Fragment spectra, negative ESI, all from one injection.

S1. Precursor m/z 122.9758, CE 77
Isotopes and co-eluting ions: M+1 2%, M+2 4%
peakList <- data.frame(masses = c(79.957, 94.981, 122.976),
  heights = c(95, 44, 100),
  assignment = c(NA, "CH3O3S- (CO lost)", "C2H3O4S- (precursor)"))
Annotation: Likely formula C2H4O4S ([M-H]-, ion C2H3O4S-). Likely class: Organic sulfonic acids and derivatives. Observed at 1.8 min.
Structure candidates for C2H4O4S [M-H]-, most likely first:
Sulfoacetaldehyde, O=CCS(=O)(=O)O 0.48
oxirane-2-sulfonic acid, O=S(=O)(O)C1CO1 0.04
none of these 0.48

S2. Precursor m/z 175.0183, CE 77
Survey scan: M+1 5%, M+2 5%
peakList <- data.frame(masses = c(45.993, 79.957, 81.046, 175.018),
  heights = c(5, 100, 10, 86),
  assignment = c(NA, NA, "C4H5N2- (CH2O3S lost)", "C5H7N2O3S- (precursor)"))
Annotation: Likely formula C5H8N2O3S ([M-H]-, ion C5H7N2O3S-). Observed at 1.8 min.
Structure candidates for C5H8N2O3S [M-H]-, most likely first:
Cc1nccn1CS(=O)(=O)O (in silico) 0.14
Cn1ccnc1CS(=O)(=O)O (in silico) 0.03
none of these 0.83

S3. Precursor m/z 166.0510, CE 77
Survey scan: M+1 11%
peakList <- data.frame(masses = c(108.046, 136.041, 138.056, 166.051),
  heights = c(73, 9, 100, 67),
  assignment = c("C6H6NO- (C2H2O2 lost)", "C7H6NO2- (CH2O lost)", "C7H8NO2- (CO lost)", "C8H8NO3- (precursor)"))
Annotation: Putatively Pyridoxal (C8H9NO3, [M-H]-): Cc1ncc(CO)c(C=O)c1O Isomers are not excluded. (Organoheterocyclic compounds / Pyridines and derivatives). Observed at 1.7 min.

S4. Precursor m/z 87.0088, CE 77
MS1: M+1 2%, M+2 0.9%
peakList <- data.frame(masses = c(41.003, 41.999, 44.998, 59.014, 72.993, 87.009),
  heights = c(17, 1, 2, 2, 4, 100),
  assignment = c("C2HO- (CH2O2 lost)", NA, "CHO2- (C2H2O lost)", "C2H3O2- (CO lost)", "C2HO3- (CH2 lost)", "C3H3O3- (precursor)"))
Annotation: The ion is C3H3O3-. Observed at 1.8 min.

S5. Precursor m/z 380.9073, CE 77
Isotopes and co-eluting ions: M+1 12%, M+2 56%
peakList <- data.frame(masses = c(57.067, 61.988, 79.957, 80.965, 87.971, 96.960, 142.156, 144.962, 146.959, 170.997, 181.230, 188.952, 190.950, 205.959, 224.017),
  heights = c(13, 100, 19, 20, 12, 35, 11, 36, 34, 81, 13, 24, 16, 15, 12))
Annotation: Not annotated. Observed at 1.7 min.

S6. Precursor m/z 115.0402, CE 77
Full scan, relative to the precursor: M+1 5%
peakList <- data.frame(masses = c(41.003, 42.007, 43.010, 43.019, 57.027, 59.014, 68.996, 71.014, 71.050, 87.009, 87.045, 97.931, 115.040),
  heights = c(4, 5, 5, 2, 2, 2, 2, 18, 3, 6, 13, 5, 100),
  assignment = c("C2HO- (C3H6O2 lost)", NA, NA, "C2H3O- (C3H4O2 lost)", NA, "C2H3O2- (C3H4O lost)", NA, "C3H3O2- (C2H4O lost)", "C4H7O- (CO2 lost)", "C3H3O3- (C2H4 lost)", "C4H7O2- (CO lost)", NA, "C5H7O3- (precursor)"))
Annotation: The ion is C5H7O3-. Observed at 1.7 min.

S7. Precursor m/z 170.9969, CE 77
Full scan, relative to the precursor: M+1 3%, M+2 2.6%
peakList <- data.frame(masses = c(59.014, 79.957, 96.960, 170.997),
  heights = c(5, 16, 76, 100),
  assignment = c("C2H3O2-", NA, "HO4S- (C3H6O2 lost)", "C3H7O6S- (precursor)"))
Annotation: The ion is C3H7O6S-. Likely class: Organic sulfuric acids and derivatives. Observed at 1.7 min.

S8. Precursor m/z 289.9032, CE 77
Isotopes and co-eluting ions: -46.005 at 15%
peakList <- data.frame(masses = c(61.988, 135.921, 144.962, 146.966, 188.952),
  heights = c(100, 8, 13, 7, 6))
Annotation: Unassigned. Observed at 1.7 min.

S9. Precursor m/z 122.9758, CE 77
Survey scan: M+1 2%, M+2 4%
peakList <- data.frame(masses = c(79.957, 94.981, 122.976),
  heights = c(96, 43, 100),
  assignment = c(NA, "CH3O3S- (CO lost)", "C2H3O4S- (precursor)"))
Annotation: Likely formula C2H4O4S ([M-H]-, ion C2H3O4S-). Likely class: Organic sulfonic acids and derivatives. Observed at 1.8 min.
Structure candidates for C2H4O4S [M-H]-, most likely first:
Sulfoacetaldehyde, O=CCS(=O)(=O)O 0.48
oxirane-2-sulfonic acid, O=S(=O)(O)C1CO1 0.04
none of these 0.48

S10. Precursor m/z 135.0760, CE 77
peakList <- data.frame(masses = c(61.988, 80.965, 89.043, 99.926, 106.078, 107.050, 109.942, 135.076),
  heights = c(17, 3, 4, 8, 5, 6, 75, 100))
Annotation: No annotation. Observed at 1.7 min.

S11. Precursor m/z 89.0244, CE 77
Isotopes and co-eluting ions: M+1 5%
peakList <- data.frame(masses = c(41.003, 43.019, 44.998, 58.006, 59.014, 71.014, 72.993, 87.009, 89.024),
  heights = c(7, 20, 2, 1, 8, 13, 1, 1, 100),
  assignment = c("C2HO- (CH4O2 lost)", "C2H3O- (CH2O2 lost)", "CHO2- (C2H4O lost)", NA, "C2H3O2- (CH2O lost)", "C3H3O2- (H2O lost)", "C2HO3- (CH4 lost)", NA, "C3H5O3- (precursor)"))
Annotation: The ion is C3H5O3-. Likely class: Organooxygen compounds. Observed at 1.7 min.

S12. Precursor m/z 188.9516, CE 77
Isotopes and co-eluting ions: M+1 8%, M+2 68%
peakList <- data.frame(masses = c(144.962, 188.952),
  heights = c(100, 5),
  assignment = c("C6H3Cl2- (CO2 lost)", "C7H3Cl2O2- (precursor)"))
Annotation: Likely formula C7H4Cl2O2 ([M-H]-, ion C7H3Cl2O2-). Observed at 1.8 min.
Structure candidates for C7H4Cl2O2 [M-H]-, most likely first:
2,4-Dichlorobenzoic acid, O=C(O)c1ccc(Cl)cc1Cl 0.41
3,4-dichlorobenzoic acid, O=C(O)c1ccc(Cl)c(Cl)c1 0.13
2,5-dichlorobenzoic acid, O=C(O)c1cc(Cl)ccc1Cl 0.12
none of these 0.34

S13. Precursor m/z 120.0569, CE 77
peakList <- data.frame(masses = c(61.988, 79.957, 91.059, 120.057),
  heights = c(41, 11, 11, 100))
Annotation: No annotation. Observed at 1.8 min.

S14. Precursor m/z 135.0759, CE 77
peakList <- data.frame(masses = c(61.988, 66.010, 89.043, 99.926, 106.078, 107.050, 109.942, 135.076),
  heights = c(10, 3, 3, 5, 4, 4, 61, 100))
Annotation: No annotation. Observed at 1.7 min.

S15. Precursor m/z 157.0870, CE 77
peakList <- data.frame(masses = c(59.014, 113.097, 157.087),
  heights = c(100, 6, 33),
  assignment = c("C2H3O2- (C6H10O lost)", "C7H13O- (CO2 lost)", "C8H13O3- (precursor)"))
Annotation: The ion is C8H13O3-. Observed at 1.8 min.

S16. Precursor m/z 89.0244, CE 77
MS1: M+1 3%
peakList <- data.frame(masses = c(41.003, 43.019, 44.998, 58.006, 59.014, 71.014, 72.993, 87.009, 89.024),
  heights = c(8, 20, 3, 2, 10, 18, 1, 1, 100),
  assignment = c("C2HO- (CH4O2 lost)", "C2H3O- (CH2O2 lost)", "CHO2- (C2H4O lost)", NA, "C2H3O2- (CH2O lost)", "C3H3O2- (H2O lost)", "C2HO3- (CH4 lost)", NA, "C3H5O3- (precursor)"))
Annotation: The ion is C3H5O3-. Observed at 1.8 min.

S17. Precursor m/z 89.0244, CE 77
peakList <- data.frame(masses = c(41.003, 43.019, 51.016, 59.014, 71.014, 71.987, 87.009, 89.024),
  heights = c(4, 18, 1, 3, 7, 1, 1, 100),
  assignment = c("C2HO- (CH4O2 lost)", "C2H3O- (CH2O2 lost)", NA, "C2H3O2- (CH2O lost)", "C3H3O2- (H2O lost)", NA, NA, "C3H5O3- (precursor)"))
Annotation: The ion is C3H5O3-. Observed at 1.7 min.

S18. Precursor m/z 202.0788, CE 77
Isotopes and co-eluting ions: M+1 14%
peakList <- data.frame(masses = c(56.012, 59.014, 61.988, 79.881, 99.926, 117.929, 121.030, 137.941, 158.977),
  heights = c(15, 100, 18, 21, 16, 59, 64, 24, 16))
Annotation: Not annotated. Observed at 1.7 min.

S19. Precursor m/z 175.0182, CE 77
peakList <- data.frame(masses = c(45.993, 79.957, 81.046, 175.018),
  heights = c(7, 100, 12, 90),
  assignment = c(NA, NA, "C4H5N2- (CH2O3S lost)", "C5H7N2O3S- (precursor)"))
Annotation: Likely formula C5H8N2O3S ([M-H]-, ion C5H7N2O3S-). Observed at 1.7 min.
Structure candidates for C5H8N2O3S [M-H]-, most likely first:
Cc1nccn1CS(=O)(=O)O (in silico) 0.14
Cn1ccnc1CS(=O)(=O)O (in silico) 0.03
none of these 0.83

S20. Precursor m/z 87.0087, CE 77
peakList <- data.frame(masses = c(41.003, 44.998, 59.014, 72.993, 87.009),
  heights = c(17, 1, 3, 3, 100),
  assignment = c("C2HO- (CH2O2 lost)", "CHO2- (C2H2O lost)", "C2H3O2- (CO lost)", "C2HO3- (CH2 lost)", "C3H3O3- (precursor)"))
Annotation: The ion is C3H3O3-. Observed at 1.7 min.

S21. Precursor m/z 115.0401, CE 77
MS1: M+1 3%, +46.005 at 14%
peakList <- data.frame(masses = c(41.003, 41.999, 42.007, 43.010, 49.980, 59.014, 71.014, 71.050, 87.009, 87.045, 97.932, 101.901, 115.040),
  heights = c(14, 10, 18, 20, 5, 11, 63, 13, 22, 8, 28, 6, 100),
  assignment = c("C2HO- (C3H6O2 lost)", NA, NA, NA, NA, "C2H3O2- (C3H4O lost)", "C3H3O2- (C2H4O lost)", "C4H7O- (CO2 lost)", "C3H3O3- (C2H4 lost)", "C4H7O2- (CO lost)", NA, NA, "C5H7O3- (precursor)"))
Annotation: The ion is C5H7O3-. Observed at 1.8 min.

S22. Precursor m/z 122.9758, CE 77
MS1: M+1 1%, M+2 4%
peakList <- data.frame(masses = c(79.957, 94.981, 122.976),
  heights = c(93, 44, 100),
  assignment = c(NA, "CH3O3S- (CO lost)", "C2H3O4S- (precursor)"))
Annotation: Likely formula C2H4O4S ([M-H]-, ion C2H3O4S-). Likely class: Organic sulfonic acids and derivatives. Observed at 1.7 min.
Structure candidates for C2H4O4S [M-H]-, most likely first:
Sulfoacetaldehyde, O=CCS(=O)(=O)O 0.48
oxirane-2-sulfonic acid, O=S(=O)(O)C1CO1 0.04
none of these 0.48

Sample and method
Organism or sample type: Mus musculus
Mass spectrometer: Thermo orbitrap exploris 240
Study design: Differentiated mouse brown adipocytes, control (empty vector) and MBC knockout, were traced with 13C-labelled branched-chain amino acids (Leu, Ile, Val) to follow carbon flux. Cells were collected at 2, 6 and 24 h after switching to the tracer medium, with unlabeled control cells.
Material: differentiated brown adipocytes
Time: 6 h
Treatment: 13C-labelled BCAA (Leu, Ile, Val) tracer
Genotype: MBC knockout
Sample: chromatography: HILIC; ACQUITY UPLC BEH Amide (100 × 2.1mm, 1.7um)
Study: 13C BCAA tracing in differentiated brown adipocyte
